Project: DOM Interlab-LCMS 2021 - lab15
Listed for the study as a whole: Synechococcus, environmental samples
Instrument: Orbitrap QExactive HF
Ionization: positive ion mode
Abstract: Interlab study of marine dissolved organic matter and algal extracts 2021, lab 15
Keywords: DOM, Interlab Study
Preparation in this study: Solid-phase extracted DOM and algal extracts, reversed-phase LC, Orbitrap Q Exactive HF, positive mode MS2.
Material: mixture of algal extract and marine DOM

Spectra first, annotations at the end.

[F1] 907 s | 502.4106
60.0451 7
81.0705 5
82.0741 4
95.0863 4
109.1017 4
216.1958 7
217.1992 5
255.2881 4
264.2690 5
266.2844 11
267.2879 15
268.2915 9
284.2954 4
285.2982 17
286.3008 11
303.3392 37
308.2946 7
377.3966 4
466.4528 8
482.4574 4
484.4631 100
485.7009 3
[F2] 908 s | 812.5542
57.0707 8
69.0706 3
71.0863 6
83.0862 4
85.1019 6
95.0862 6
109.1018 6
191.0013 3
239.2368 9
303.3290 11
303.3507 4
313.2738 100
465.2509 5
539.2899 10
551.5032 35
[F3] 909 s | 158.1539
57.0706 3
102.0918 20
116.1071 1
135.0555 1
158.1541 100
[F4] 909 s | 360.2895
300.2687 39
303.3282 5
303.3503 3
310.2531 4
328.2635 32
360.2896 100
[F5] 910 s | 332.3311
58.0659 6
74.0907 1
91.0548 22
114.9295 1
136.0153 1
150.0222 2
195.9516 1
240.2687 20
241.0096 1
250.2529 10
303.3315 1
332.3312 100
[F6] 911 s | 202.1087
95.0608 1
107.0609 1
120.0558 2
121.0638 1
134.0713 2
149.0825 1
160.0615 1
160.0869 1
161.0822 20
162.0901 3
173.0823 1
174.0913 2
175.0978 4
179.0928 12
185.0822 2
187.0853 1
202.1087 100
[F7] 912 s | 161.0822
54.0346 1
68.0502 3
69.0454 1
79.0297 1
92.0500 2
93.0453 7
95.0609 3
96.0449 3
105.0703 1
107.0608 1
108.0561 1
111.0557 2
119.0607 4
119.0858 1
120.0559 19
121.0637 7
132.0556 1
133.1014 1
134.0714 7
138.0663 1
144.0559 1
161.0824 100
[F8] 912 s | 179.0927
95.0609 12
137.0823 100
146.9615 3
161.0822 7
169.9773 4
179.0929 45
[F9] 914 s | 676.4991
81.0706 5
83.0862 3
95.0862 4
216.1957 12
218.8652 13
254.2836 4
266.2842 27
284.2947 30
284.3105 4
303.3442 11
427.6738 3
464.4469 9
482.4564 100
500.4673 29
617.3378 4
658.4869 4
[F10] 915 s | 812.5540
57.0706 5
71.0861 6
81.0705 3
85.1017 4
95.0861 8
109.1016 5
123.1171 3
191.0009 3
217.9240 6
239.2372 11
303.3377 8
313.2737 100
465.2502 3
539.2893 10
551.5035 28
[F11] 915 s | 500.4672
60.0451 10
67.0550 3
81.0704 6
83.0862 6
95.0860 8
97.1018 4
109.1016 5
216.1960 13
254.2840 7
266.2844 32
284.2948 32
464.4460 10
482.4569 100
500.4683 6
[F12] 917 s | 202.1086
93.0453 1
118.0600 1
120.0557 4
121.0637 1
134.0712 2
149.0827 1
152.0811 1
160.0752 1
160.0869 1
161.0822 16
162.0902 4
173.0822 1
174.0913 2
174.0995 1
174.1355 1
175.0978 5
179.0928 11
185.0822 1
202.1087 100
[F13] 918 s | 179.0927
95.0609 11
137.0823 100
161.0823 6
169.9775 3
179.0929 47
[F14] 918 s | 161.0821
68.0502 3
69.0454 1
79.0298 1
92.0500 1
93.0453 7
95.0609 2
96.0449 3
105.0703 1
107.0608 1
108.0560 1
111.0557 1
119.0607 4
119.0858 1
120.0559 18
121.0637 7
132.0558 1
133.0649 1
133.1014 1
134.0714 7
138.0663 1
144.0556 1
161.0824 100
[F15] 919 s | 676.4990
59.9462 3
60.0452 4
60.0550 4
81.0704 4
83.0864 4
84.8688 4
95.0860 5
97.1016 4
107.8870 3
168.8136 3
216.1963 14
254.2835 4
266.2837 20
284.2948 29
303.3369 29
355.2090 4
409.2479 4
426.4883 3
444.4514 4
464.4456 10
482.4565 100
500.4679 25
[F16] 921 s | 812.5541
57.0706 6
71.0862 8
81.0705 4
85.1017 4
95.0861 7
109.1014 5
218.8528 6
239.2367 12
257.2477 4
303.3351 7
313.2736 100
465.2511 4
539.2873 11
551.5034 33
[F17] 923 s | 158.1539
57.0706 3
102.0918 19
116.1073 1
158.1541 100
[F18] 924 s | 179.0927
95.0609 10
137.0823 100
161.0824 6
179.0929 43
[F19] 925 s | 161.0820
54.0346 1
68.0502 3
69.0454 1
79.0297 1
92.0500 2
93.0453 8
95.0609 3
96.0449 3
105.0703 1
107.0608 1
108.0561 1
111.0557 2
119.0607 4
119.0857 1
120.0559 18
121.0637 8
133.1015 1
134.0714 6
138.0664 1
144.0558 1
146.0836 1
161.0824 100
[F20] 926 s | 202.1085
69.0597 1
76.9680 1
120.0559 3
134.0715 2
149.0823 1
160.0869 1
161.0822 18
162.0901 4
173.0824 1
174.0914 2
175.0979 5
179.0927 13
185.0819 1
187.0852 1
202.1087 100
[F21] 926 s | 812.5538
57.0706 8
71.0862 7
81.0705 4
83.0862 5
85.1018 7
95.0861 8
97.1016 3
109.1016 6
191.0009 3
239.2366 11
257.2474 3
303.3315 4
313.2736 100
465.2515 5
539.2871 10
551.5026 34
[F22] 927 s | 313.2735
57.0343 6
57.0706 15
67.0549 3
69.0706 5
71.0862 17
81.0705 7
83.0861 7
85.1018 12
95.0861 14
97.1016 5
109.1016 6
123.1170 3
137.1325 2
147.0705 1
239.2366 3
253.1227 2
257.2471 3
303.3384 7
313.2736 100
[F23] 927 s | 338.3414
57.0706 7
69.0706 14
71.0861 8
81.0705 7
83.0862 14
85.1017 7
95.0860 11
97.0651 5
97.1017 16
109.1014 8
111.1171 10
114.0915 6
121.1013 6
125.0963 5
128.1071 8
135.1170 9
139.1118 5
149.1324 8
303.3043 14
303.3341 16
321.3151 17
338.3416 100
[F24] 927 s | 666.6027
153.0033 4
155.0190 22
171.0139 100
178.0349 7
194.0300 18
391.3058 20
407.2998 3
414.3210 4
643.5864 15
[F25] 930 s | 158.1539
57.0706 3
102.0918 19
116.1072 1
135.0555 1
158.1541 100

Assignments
F1 (502.4106): No annotation.
F2 (812.5542): SQDG 16:0_16:0, C41H78O12S, [M+NH4]+; sulfoquinovosyldiacylglycerol by its class-specific fragments. Branching and the place of the chain on the backbone are not determined.
Peak formulas, by exact mass: 551.5032 C35H67O4+; 539.2899 C25H47O10S+; 465.2509 C22H41O8S+; 313.2738 C19H37O3+; 239.2368 C16H31O+; 109.1018 C8H13+; 95.0862 C7H11+; 85.1019 C6H13+; 71.0863 C5H11+; 57.0707 C4H9+
F3 (158.1539): Ion C9H20NO+, likely [M+H]+ of C9H19NO; structure open. (p = 0.98).
Peak formulas, by exact mass: 158.1541 precursor; 102.0918 C5H12NO+; 57.0706 C4H9+
F4 (360.2895): The ion is C23H38NO2+.
Peak formulas, by exact mass: 360.2896 precursor; 328.2635 C22H34NO+; 310.2531 C22H32N+; 300.2687 C21H34N+
F5 (332.3311): [M]+ of C23H42N: Benzyl-dimethyl-tetradecylammonium, CCCCCCCCCCCCCC[N+](C)(C)Cc1ccccc1, or an isomer much like it. Class: Benzene and substituted derivatives.
Peak formulas, by exact mass: 332.3312 precursor; 250.2529 C17H32N+; 240.2687 C16H34N+; 91.0548 C7H7+; 58.0659 C3H8N+
Possible structures for C23H42N [M]+ (probability): 93% Benzyl-dimethyl-tetradecylammonium, CCCCCCCCCCCCCC[N+](C)(C)Cc1ccccc1; 7% not listed
F6 (202.1087): The ion is C10H12N5+. (p = 1.00).
Peak formulas, by exact mass: 202.1087 precursor; 185.0822 C10H9N4+; 175.0978 C9H11N4+; 162.0901 C8H10N4+•; 161.0822 C8H9N4+; 160.0869 C9H10N3+; 149.0825 C7H9N4+; 134.0713 C7H8N3+; 120.0558 C6H6N3+
F7 (161.0822): The ion is C8H9N4+. (p = 1.00).
Peak formulas, by exact mass: 161.0824 precursor; 144.0559 C8H6N3+; 134.0714 C7H8N3+; 121.0637 C6H7N3+•; 120.0559 C6H6N3+; 119.0607 C7H7N2+; 108.0561 C5H6N3+; 107.0608 C6H7N2+; 95.0609 C5H7N2+; 93.0453 C5H5N2+; 92.0500 C6H6N+; 79.0297 C4H3N2+; 69.0454 C3H5N2+; 68.0502 C4H6N+
F8 (179.0927): The ion is C8H11N4O+. (p = 1.00).
Peak formulas, by exact mass: 179.0929 precursor; 161.0822 C8H9N4+; 137.0823 C6H9N4+; 95.0609 C5H7N2+
F9 (676.4991): Ion C36H70NO10+, likely [M+H]+ of C36H69NO10; structure open.
Peak formulas, by exact mass: 500.4673 C30H62NO4+; 482.4564 C30H60NO3+; 464.4469 C30H58NO2+; 284.2947 C18H38NO+; 266.2842 C18H36N+; 216.1957 C12H26NO2+; 95.0862 C7H11+; 81.0706 C6H9+
Possible structures for C36H69NO10 [M+H]+ (probability): 19% CCCCCCCCCCCCCCCC(O)C(COC1OC(C(=O)O)C(O)C(O)C1O)NC(=O)C(O)CCCCCCCCCC (in silico); 81% not listed
F10 (812.5540): Level 3: SQDG 16:0_16:0 | C41H78O12S | [M+NH4]+.
Peak formulas, by exact mass: 551.5035 C35H67O4+; 539.2893 C25H47O10S+; 313.2737 C19H37O3+; 239.2372 C16H31O+; 217.9240 CNO10S+; 109.1016 C8H13+; 95.0861 C7H11+; 85.1017 C6H13+; 71.0861 C5H11+; 57.0706 C4H9+
F11 (500.4672): The ion is C30H62NO4+. Class: Sphingolipids. (p = 1.00).
Peak formulas, by exact mass: 500.4683 precursor; 482.4569 C30H60NO3+; 464.4460 C30H58NO2+; 284.2948 C18H38NO+; 266.2844 C18H36N+; 254.2840 C17H36N+; 216.1960 C12H26NO2+; 109.1016 C8H13+; 97.1018 C7H13+; 95.0860 C7H11+; 83.0862 C6H11+; 81.0704 C6H9+; 60.0451 C2H6NO+
F12 (202.1086): The ion is C10H12N5+.
Peak formulas, by exact mass: 202.1087 precursor; 185.0822 C10H9N4+; 175.0978 C9H11N4+; 173.0822 C9H9N4+; 162.0902 C8H10N4+•; 161.0822 C8H9N4+; 160.0869 C9H10N3+; 149.0827 C7H9N4+; 134.0712 C7H8N3+; 120.0557 C6H6N3+
F13 (179.0927): The ion is C8H11N4O+.
Peak formulas, by exact mass: 179.0929 precursor; 161.0823 C8H9N4+; 137.0823 C6H9N4+; 95.0609 C5H7N2+
F14 (161.0821): The ion is C8H9N4+.
Peak formulas, by exact mass: 161.0824 precursor; 144.0556 C8H6N3+; 134.0714 C7H8N3+; 121.0637 C6H7N3+•; 120.0559 C6H6N3+; 119.0607 C7H7N2+; 108.0560 C5H6N3+; 107.0608 C6H7N2+; 95.0609 C5H7N2+; 93.0453 C5H5N2+; 92.0500 C6H6N+; 79.0298 C4H3N2+; 69.0454 C3H5N2+; 68.0502 C4H6N+
F15 (676.4990): Ion C36H70NO10+, likely [M+H]+ of C36H69NO10; structure open.
Peak formulas, by exact mass: 500.4679 C30H62NO4+; 482.4565 C30H60NO3+; 464.4456 C30H58NO2+; 284.2948 C18H38NO+; 266.2837 C18H36N+; 216.1963 C12H26NO2+; 97.1016 C7H13+; 95.0860 C7H11+; 81.0704 C6H9+; 60.0452 C2H6NO+
Possible structures for C36H69NO10 [M+H]+ (probability): 19% CCCCCCCCCCCCCCCC(O)C(COC1OC(C(=O)O)C(O)C(O)C1O)NC(=O)C(O)CCCCCCCCCC (in silico); 81% not listed
F16 (812.5541): Fragments are those of a sulfoquinovosyldiacylglycerol. Mass fits SQDG 16:0_16:0, C41H78O12S, as [M+NH4]+.
Peak formulas, by exact mass: 551.5034 C35H67O4+; 539.2873 C25H47O10S+; 465.2511 C22H41O8S+; 313.2736 C19H37O3+; 239.2367 C16H31O+; 109.1014 C8H13+; 95.0861 C7H11+; 85.1017 C6H13+; 81.0705 C6H9+; 71.0862 C5H11+; 57.0706 C4H9+
F17 (158.1539): Ion C9H20NO+, likely [M+H]+ of C9H19NO; structure open.
Peak formulas, by exact mass: 158.1541 precursor; 116.1073 C6H14NO+; 102.0918 C5H12NO+; 57.0706 C4H9+
F18 (179.0927): The ion is C8H11N4O+.
Peak formulas, by exact mass: 179.0929 precursor; 161.0824 C8H9N4+; 137.0823 C6H9N4+; 95.0609 C5H7N2+
F19 (161.0820): The ion is C8H9N4+.
Peak formulas, by exact mass: 161.0824 precursor; 144.0558 C8H6N3+; 134.0714 C7H8N3+; 121.0637 C6H7N3+•; 120.0559 C6H6N3+; 119.0607 C7H7N2+; 108.0561 C5H6N3+; 107.0608 C6H7N2+; 95.0609 C5H7N2+; 93.0453 C5H5N2+; 92.0500 C6H6N+; 79.0297 C4H3N2+; 69.0454 C3H5N2+; 68.0502 C4H6N+; 54.0346 C3H4N+
F20 (202.1085): The ion is C10H12N5+.
Peak formulas, by exact mass: 202.1087 precursor; 185.0819 C10H9N4+; 175.0979 C9H11N4+; 173.0824 C9H9N4+; 162.0901 C8H10N4+•; 161.0822 C8H9N4+; 160.0869 C9H10N3+; 149.0823 C7H9N4+; 134.0715 C7H8N3+; 120.0559 C6H6N3+
F21 (812.5538): Lipid: SQDG 16:0_16:0 (C41H78O12S, [M+NH4]+).
Peak formulas, by exact mass: 551.5026 C35H67O4+; 465.2515 C22H41O8S+; 313.2736 C19H37O3+; 239.2366 C16H31O+; 109.1016 C8H13+; 95.0861 C7H11+; 85.1018 C6H13+; 83.0862 C6H11+; 81.0705 C6H9+; 71.0862 C5H11+; 57.0706 C4H9+
F22 (313.2735): The ion is C19H37O3+. Class: Glycerolipids. (p = 1.00).
Peak formulas, by exact mass: 313.2736 precursor; 257.2471 C16H33O2+; 239.2366 C16H31O+; 137.1325 C10H17+; 123.1170 C9H15+; 109.1016 C8H13+; 97.1016 C7H13+; 95.0861 C7H11+; 85.1018 C6H13+; 83.0861 C6H11+; 81.0705 C6H9+; 71.0862 C5H11+; 69.0706 C5H9+; 67.0549 C5H7+; 57.0706 C4H9+; 57.0343 C3H5O+
F23 (338.3414): Ion C22H44NO+, likely [M+H]+ of C22H43NO; structure open. Class: Fatty Acyls. (p = 0.95).
Peak formulas, by exact mass: 338.3416 precursor; 321.3151 C22H41O+; 303.3043 C22H39+; 149.1324 C11H17+; 139.1118 C9H15O+; 135.1170 C10H15+; 128.1071 C7H14NO+; 125.0963 C8H13O+; 121.1013 C9H13+; 114.0915 C6H12NO+; 111.1171 C8H15+; 109.1014 C8H13+; 97.1017 C7H13+; 97.0651 C6H9O+; 95.0860 C7H11+; 85.1017 C6H13+; 83.0862 C6H11+; 81.0705 C6H9+; 71.0861 C5H11+; 69.0706 C5H9+; 57.0706 C4H9+
F24 (666.6027): No annotation.
F25 (158.1539): Ion C9H20NO+, likely [M+H]+ of C9H19NO; structure open.
Peak formulas, by exact mass: 158.1541 precursor; 102.0918 C5H12NO+; 57.0706 C4H9+
